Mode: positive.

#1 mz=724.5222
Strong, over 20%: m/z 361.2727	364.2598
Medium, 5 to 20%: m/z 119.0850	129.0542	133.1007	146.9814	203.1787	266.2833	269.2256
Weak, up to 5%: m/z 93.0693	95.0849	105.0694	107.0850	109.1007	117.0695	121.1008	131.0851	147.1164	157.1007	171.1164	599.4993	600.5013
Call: Ion formula C41H75NO7P+; adduct and structure open. Elutes at 56.2 min.
Assigned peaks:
95.0849 = C7H11+
119.0850 = C9H11+
121.1008 = C9H13+
129.0542 = C6H9O3+
133.1007 = C10H13+
203.1787 = C15H23+
266.2833 = C18H36N+
269.2256 = C20H29+
361.2727 = C23H37O3+
364.2598 = C18H39NO4P+

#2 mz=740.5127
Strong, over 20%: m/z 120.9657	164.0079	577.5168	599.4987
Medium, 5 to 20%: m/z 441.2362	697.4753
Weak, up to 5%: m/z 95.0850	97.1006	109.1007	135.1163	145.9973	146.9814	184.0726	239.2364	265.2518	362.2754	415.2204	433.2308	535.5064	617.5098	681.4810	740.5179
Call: Likely formula C39H76NO8P ([M+Na]+, ion C39H76NNaO8P+). Elutes at 56.3 min.
Assigned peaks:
145.9973 = C2H6NNaO3P+
146.9814 = C2H5NaO4P+
164.0079 = C2H8NNaO4P+
265.2518 = C18H33O+
441.2362 = C21H39NaO6P+
599.4987 = C37H68NaO4+
697.4753 = C37H71NaO8P+ loss of C2H5N
740.5179 = C39H76NNaO8P+ precursor

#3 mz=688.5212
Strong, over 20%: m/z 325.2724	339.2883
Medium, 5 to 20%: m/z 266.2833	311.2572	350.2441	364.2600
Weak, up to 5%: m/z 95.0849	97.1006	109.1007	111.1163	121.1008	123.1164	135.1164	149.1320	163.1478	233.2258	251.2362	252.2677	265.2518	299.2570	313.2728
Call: Likely formula C38H74NO7P ([M+H]+, ion C38H75NO7P+). Elutes at 56.4 min.
Assigned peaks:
266.2833 = C18H36N+
311.2572 = C19H35O3+
325.2724 = C20H37O3+
339.2883 = C21H39O3+
350.2441 = C17H37NO4P+
364.2600 = C18H39NO4P+

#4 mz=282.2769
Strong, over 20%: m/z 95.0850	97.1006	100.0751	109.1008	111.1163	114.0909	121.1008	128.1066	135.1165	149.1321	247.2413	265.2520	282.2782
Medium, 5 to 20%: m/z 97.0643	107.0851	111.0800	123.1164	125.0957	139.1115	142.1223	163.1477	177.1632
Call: Lipid FA 18:1 amide (C18H35NO, [M+H]+), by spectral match. Elutes at 56.7 min.
Assigned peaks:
95.0850 = C7H11+
97.0643 = C6H9O+
97.1006 = C7H13+
100.0751 = C5H10NO+
107.0851 = C8H11+
109.1008 = C8H13+
111.0800 = C7H11O+
111.1163 = C8H15+
114.0909 = C6H12NO+
121.1008 = C9H13+
123.1164 = C9H15+
125.0957 = C8H13O+
128.1066 = C7H14NO+
135.1165 = C10H15+
139.1115 = C9H15O+
142.1223 = C8H16NO+
149.1321 = C11H17+
247.2413 = C18H31+ loss of H2O + NH3
265.2520 = C18H33O+ loss of NH3
282.2782 = C18H36NO+ precursor

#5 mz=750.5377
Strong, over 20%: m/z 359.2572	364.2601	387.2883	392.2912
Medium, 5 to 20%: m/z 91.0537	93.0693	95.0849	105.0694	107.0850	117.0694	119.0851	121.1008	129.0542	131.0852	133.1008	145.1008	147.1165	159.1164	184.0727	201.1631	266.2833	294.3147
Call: Ion formula C43H77NO7P+; adduct and structure open. Elutes at 56.8 min.
Assigned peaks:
91.0537 = C7H7+
93.0693 = C7H9+
95.0849 = C7H11+
105.0694 = C8H9+
107.0850 = C8H11+
117.0694 = C9H9+
119.0851 = C9H11+
121.1008 = C9H13+
129.0542 = C6H9O3+
131.0852 = C10H11+
133.1008 = C10H13+
145.1008 = C11H13+
147.1165 = C11H15+
159.1164 = C12H15+
184.0727 = C5H15NO4P+
201.1631 = C15H21+
266.2833 = C18H36N+
294.3147 = C20H40N+
359.2572 = C23H35O3+
364.2601 = C18H39NO4P+
387.2883 = C25H39O3+
392.2912 = C20H43NO4P+

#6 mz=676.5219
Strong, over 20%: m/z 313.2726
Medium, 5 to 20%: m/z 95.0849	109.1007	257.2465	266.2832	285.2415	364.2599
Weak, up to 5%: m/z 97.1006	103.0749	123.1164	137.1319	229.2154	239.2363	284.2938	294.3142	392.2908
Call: Likely formula C37H74NO7P ([M+H]+, ion C37H75NO7P+). Elutes at 57.6 min.
Assigned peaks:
95.0849 = C7H11+
109.1007 = C8H13+
257.2465 = C16H33O2+
266.2832 = C18H36N+
285.2415 = C17H33O3+
313.2726 = C19H37O3+
364.2599 = C18H39NO4P+

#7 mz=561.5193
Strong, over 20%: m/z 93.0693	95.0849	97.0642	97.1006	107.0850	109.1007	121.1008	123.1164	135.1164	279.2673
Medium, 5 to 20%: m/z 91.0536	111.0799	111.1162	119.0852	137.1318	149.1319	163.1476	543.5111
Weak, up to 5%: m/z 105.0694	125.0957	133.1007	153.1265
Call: Best ion formula, uncertain: C37H69O3+. Elutes at 57.8 min.
Assigned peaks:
91.0536 = C7H7+
93.0693 = C7H9+
95.0849 = C7H11+
97.0642 = C6H9O+
97.1006 = C7H13+
105.0694 = C8H9+
107.0850 = C8H11+
109.1007 = C8H13+
111.0799 = C7H11O+
111.1162 = C8H15+
119.0852 = C9H11+
121.1008 = C9H13+
123.1164 = C9H15+
125.0957 = C8H13O+
133.1007 = C10H13+
135.1164 = C10H15+
137.1318 = C10H17+
149.1319 = C11H17+
153.1265 = C10H17O+
163.1476 = C12H19+
279.2673 = C19H35O+
543.5111 = C37H67O2+ loss of H2O

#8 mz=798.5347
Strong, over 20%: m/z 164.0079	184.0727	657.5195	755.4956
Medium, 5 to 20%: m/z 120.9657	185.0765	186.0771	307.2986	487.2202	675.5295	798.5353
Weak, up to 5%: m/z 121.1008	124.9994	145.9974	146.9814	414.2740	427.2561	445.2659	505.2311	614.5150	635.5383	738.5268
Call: Ion formula C45H78NNaO7P+; adduct and structure open. Class: Glycerophospholipids. Elutes at 58.0 min.
Assigned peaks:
164.0079 = C2H8NNaO4P+
307.2986 = C21H39O+
487.2202 = C25H37NaO6P+
635.5383 = C43H71O3+
755.4956 = C43H73NaO7P+ loss of C2H5N
798.5353 = C45H78NNaO7P+ precursor

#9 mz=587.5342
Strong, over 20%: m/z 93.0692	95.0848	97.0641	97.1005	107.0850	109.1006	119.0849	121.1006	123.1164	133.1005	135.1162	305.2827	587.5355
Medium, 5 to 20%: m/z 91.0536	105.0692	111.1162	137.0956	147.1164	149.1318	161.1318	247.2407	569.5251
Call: Best ion formula, uncertain: C39H71O3+. Elutes at 58.2 min.
Assigned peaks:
91.0536 = C7H7+
93.0692 = C7H9+
95.0848 = C7H11+
97.0641 = C6H9O+
97.1005 = C7H13+
105.0692 = C8H9+
107.0850 = C8H11+
109.1006 = C8H13+
111.1162 = C8H15+
119.0849 = C9H11+
121.1006 = C9H13+
123.1164 = C9H15+
133.1005 = C10H13+
135.1162 = C10H15+
137.0956 = C9H13O+
147.1164 = C11H15+
149.1318 = C11H17+
161.1318 = C12H17+
247.2407 = C18H31+
305.2827 = C21H37O+
569.5251 = C39H69O2+ loss of H2O
587.5355 = C39H71O3+ precursor

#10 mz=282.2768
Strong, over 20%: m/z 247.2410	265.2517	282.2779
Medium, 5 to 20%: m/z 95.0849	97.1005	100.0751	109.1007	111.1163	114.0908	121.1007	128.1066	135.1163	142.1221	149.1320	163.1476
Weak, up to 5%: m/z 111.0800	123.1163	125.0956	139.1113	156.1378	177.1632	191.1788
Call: C18H35NO, seen as [M+H]+: FA 18:1 amide. Elutes at 58.5 min.
Assigned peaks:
95.0849 = C7H11+
97.1005 = C7H13+
100.0751 = C5H10NO+
109.1007 = C8H13+
111.0800 = C7H11O+
111.1163 = C8H15+
114.0908 = C6H12NO+
121.1007 = C9H13+
123.1163 = C9H15+
125.0956 = C8H13O+
128.1066 = C7H14NO+
135.1163 = C10H15+
139.1113 = C9H15O+
142.1221 = C8H16NO+
149.1320 = C11H17+
156.1378 = C9H18NO+
247.2410 = C18H31+ loss of H2O + NH3
265.2517 = C18H33O+ loss of NH3
282.2779 = C18H36NO+ precursor

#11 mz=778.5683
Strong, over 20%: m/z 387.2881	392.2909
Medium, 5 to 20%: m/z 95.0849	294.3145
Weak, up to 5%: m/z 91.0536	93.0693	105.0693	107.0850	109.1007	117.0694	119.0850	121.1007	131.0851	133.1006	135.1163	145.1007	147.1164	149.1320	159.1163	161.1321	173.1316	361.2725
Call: Ion formula C45H81NO7P+; adduct and structure open. Elutes at 58.8 min.
Assigned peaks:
91.0536 = C7H7+
93.0693 = C7H9+
95.0849 = C7H11+
107.0850 = C8H11+
119.0850 = C9H11+
121.1007 = C9H13+
133.1006 = C10H13+
294.3145 = C20H40N+
387.2881 = C25H39O3+
392.2909 = C20H43NO4P+

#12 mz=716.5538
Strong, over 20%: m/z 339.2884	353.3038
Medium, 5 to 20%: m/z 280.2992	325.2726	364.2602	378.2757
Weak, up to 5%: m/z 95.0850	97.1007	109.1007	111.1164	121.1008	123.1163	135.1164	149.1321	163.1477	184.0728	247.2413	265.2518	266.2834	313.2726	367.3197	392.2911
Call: Likely formula C40H78NO7P ([M+H]+, ion C40H79NO7P+). Class: Glycerophospholipids. Elutes at 59.1 min.
Assigned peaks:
184.0728 = C5H15NO4P+
280.2992 = C19H38N+
325.2726 = C20H37O3+
339.2884 = C21H39O3+
353.3038 = C22H41O3+
364.2602 = C18H39NO4P+
378.2757 = C19H41NO4P+

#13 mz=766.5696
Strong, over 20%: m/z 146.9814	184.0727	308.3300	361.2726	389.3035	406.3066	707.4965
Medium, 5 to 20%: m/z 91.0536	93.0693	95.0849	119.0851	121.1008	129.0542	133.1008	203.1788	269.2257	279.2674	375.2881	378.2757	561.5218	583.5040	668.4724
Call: Ion formula C44H81NO7P+; adduct and structure open. Elutes at 59.2 min.
Assigned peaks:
91.0536 = C7H7+
93.0693 = C7H9+
95.0849 = C7H11+
119.0851 = C9H11+
121.1008 = C9H13+
129.0542 = C6H9O3+
133.1008 = C10H13+
184.0727 = C5H15NO4P+
203.1788 = C15H23+
269.2257 = C20H29+
279.2674 = C19H35O+
308.3300 = C21H42N+
361.2726 = C23H37O3+
375.2881 = C24H39O3+
378.2757 = C19H41NO4P+
389.3035 = C25H41O3+
406.3066 = C21H45NO4P+
561.5218 = C37H69O3+
707.4965 = C41H72O7P+ loss of C3H9N

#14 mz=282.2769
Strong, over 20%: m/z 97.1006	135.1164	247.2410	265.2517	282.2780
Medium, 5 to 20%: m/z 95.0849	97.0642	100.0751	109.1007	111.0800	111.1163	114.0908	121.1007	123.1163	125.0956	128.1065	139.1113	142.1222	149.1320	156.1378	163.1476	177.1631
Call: C18H35NO, seen as [M+H]+: FA 18:1 amide. Elutes at 59.6 min.
Assigned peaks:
95.0849 = C7H11+
97.0642 = C6H9O+
97.1006 = C7H13+
100.0751 = C5H10NO+
109.1007 = C8H13+
111.0800 = C7H11O+
111.1163 = C8H15+
114.0908 = C6H12NO+
121.1007 = C9H13+
123.1163 = C9H15+
125.0956 = C8H13O+
128.1065 = C7H14NO+
135.1164 = C10H15+
139.1113 = C9H15O+
142.1222 = C8H16NO+
149.1320 = C11H17+
156.1378 = C9H18NO+
247.2410 = C18H31+ loss of H2O + NH3
265.2517 = C18H33O+ loss of NH3
282.2780 = C18H36NO+ precursor

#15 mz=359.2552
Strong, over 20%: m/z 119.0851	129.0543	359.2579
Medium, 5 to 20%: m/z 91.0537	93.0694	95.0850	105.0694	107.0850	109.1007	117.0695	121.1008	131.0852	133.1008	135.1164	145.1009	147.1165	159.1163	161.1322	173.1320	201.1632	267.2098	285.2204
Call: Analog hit: FA 20:4;O | [M+H-H2O]+ | delta +56.0262 | +C3H4O. That gives C23H35O3+. Treat the relationship as a lead only. Elutes at 59.7 min.
Assigned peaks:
91.0537 = C7H7+
93.0694 = C7H9+
95.0850 = C7H11+
105.0694 = C8H9+
107.0850 = C8H11+
109.1007 = C8H13+
117.0695 = C9H9+
119.0851 = C9H11+
121.1008 = C9H13+
131.0852 = C10H11+
133.1008 = C10H13+
135.1164 = C10H15+
145.1009 = C11H13+
147.1165 = C11H15+
159.1163 = C12H15+
161.1322 = C12H17+
173.1320 = C13H17+
201.1632 = C15H21+
267.2098 = C20H27+ loss of C3H8O3
285.2204 = C20H29O+ loss of C3H6O2
359.2579 = C23H35O3+ precursor

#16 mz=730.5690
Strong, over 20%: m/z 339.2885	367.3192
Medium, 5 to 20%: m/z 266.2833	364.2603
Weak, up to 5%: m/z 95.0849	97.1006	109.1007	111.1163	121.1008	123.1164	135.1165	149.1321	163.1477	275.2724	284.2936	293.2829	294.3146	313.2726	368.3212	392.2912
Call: Ion formula C41H81NO7P+; adduct and structure open. Class: Glycerophospholipids. Elutes at 60.4 min.
Assigned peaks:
266.2833 = C18H36N+
313.2726 = C19H37O3+
339.2885 = C21H39O3+
364.2603 = C18H39NO4P+
367.3192 = C23H43O3+

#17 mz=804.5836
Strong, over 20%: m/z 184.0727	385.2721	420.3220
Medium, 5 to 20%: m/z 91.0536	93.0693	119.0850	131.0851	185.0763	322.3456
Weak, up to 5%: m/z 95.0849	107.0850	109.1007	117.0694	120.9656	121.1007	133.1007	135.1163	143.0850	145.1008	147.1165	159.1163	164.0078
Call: Ion formula C47H83NO7P+; adduct and structure open. Elutes at 60.6 min.
Assigned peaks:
91.0536 = C7H7+
93.0693 = C7H9+
95.0849 = C7H11+
107.0850 = C8H11+
119.0850 = C9H11+
131.0851 = C10H11+
133.1007 = C10H13+
145.1008 = C11H13+
184.0727 = C5H15NO4P+
322.3456 = C22H44N+
385.2721 = C25H37O3+
420.3220 = C22H47NO4P+

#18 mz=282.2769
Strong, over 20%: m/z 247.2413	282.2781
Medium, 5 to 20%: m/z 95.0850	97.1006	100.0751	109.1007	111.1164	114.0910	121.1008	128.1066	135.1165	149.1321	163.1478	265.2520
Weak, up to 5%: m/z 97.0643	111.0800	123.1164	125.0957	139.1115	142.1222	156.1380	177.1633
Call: [M+H]+ of FA 18:1 amide, C18H35NO; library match, given at the level the spectrum supports. Double-bond position and branching are not determined. Elutes at 60.6 min.
Assigned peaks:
95.0850 = C7H11+
97.0643 = C6H9O+
97.1006 = C7H13+
100.0751 = C5H10NO+
109.1007 = C8H13+
111.0800 = C7H11O+
111.1164 = C8H15+
114.0910 = C6H12NO+
121.1008 = C9H13+
123.1164 = C9H15+
125.0957 = C8H13O+
128.1066 = C7H14NO+
135.1165 = C10H15+
139.1115 = C9H15O+
142.1222 = C8H16NO+
149.1321 = C11H17+
156.1380 = C9H18NO+
247.2413 = C18H31+ loss of H2O + NH3
265.2520 = C18H33O+ loss of NH3
282.2781 = C18H36NO+ precursor

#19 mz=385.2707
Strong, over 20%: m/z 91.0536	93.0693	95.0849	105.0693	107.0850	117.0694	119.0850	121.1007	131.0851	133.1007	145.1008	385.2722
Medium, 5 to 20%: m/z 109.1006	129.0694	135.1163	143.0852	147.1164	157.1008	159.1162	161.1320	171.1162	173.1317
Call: Ion formula C25H37O3+; adduct and structure open. Elutes at 60.8 min.
Assigned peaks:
91.0536 = C7H7+
93.0693 = C7H9+
95.0849 = C7H11+
105.0693 = C8H9+
107.0850 = C8H11+
109.1006 = C8H13+
117.0694 = C9H9+
119.0850 = C9H11+
121.1007 = C9H13+
129.0694 = C10H9+
131.0851 = C10H11+
133.1007 = C10H13+
135.1163 = C10H15+
143.0852 = C11H11+
145.1008 = C11H13+
147.1164 = C11H15+
157.1008 = C12H13+
159.1162 = C12H15+
161.1320 = C12H17+
171.1162 = C13H15+
173.1317 = C13H17+
385.2722 = C25H37O3+ precursor

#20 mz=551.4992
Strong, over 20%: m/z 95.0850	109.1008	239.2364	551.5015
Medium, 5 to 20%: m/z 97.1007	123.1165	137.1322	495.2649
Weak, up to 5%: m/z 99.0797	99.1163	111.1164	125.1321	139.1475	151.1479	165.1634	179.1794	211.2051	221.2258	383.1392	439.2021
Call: Ion formula C35H67O4+; adduct and structure open. Class: Glycerolipids. Elutes at 61.1 min.
Assigned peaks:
95.0850 = C7H11+
97.1007 = C7H13+
109.1008 = C8H13+
111.1164 = C8H15+
123.1165 = C9H15+
125.1321 = C9H17+
137.1322 = C10H17+
151.1479 = C11H19+
165.1634 = C12H21+
221.2258 = C16H29+
239.2364 = C16H31O+
551.5015 = C35H67O4+ precursor

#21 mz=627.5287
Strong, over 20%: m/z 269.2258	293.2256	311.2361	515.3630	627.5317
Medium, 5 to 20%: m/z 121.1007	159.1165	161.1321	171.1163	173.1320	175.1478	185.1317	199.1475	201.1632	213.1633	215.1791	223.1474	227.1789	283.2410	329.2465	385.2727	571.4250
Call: Ion formula C41H71O4+; adduct and structure open. Elutes at 61.2 min.
Assigned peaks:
121.1007 = C9H13+
159.1165 = C12H15+
161.1321 = C12H17+
171.1163 = C13H15+
173.1320 = C13H17+
175.1478 = C13H19+
185.1317 = C14H17+
199.1475 = C15H19+
201.1632 = C15H21+
213.1633 = C16H21+
215.1791 = C16H23+
223.1474 = C17H19+
227.1789 = C17H23+
269.2258 = C20H29+
283.2410 = C21H31+
293.2256 = C22H29+
311.2361 = C22H31O+
329.2465 = C22H33O2+
385.2727 = C25H37O3+
627.5317 = C41H71O4+ precursor

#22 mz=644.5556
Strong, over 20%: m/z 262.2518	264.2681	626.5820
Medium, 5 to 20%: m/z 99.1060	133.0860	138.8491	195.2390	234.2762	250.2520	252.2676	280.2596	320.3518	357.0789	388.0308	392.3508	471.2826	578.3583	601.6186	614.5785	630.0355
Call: Ion formula C41H74NO4+; adduct and structure open. Another ion of the same compound would help confirm this. Elutes at 61.3 min.
Assigned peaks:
250.2520 = C17H32N+
252.2676 = C17H34N+
262.2518 = C18H32N+
264.2681 = C18H34N+
392.3508 = C25H46NO2+

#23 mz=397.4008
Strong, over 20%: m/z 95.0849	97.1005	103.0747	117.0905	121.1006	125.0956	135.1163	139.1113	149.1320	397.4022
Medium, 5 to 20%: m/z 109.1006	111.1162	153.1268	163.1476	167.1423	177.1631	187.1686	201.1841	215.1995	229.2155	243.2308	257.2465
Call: Best ion formula, uncertain: C26H53O2+. Elutes at 61.4 min.
Assigned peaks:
95.0849 = C7H11+
97.1005 = C7H13+
103.0747 = C5H11O2+
109.1006 = C8H13+
111.1162 = C8H15+
117.0905 = C6H13O2+
121.1006 = C9H13+
125.0956 = C8H13O+
135.1163 = C10H15+
139.1113 = C9H15O+
149.1320 = C11H17+
153.1268 = C10H17O+
163.1476 = C12H19+
167.1423 = C11H19O+
177.1631 = C13H21+
187.1686 = C11H23O2+
201.1841 = C12H25O2+
215.1995 = C13H27O2+
229.2155 = C14H29O2+
243.2308 = C15H31O2+
257.2465 = C16H33O2+
397.4022 = C26H53O2+ precursor

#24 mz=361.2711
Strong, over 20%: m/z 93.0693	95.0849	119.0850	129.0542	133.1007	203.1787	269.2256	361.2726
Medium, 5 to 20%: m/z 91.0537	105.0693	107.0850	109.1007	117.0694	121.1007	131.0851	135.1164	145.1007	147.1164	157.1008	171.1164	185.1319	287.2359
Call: Ion formula C23H37O3+; adduct and structure open. Elutes at 61.4 min.
Assigned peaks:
91.0537 = C7H7+
93.0693 = C7H9+
95.0849 = C7H11+
105.0693 = C8H9+
107.0850 = C8H11+
109.1007 = C8H13+
117.0694 = C9H9+
119.0850 = C9H11+
121.1007 = C9H13+
129.0542 = C6H9O3+
131.0851 = C10H11+
133.1007 = C10H13+
135.1164 = C10H15+
145.1007 = C11H13+
147.1164 = C11H15+
157.1008 = C12H13+
171.1164 = C13H15+
185.1319 = C14H17+
203.1787 = C15H23+
269.2256 = C20H29+ loss of C3H8O3
287.2359 = C20H31O+ loss of C3H6O2
361.2726 = C23H37O3+ precursor

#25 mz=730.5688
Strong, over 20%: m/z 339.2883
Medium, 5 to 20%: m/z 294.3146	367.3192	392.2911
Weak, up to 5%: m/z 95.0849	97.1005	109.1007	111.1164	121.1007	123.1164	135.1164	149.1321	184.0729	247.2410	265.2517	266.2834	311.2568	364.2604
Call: Ion formula C41H81NO7P+; adduct and structure open. Elutes at 61.5 min.
Assigned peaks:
294.3146 = C20H40N+
339.2883 = C21H39O3+
367.3192 = C23H43O3+
392.2911 = C20H43NO4P+

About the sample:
Sample origin: Homo sapiens
Instrument: LTQ Orbitrap Velos
Preparation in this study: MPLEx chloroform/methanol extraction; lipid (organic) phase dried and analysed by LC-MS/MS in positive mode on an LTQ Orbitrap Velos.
Material: Calu-3 2B4 cells
Treatment: MERS-CoV delta4b mutant infection
Time: 24 hours
Method: lipidomics, positive mode
Data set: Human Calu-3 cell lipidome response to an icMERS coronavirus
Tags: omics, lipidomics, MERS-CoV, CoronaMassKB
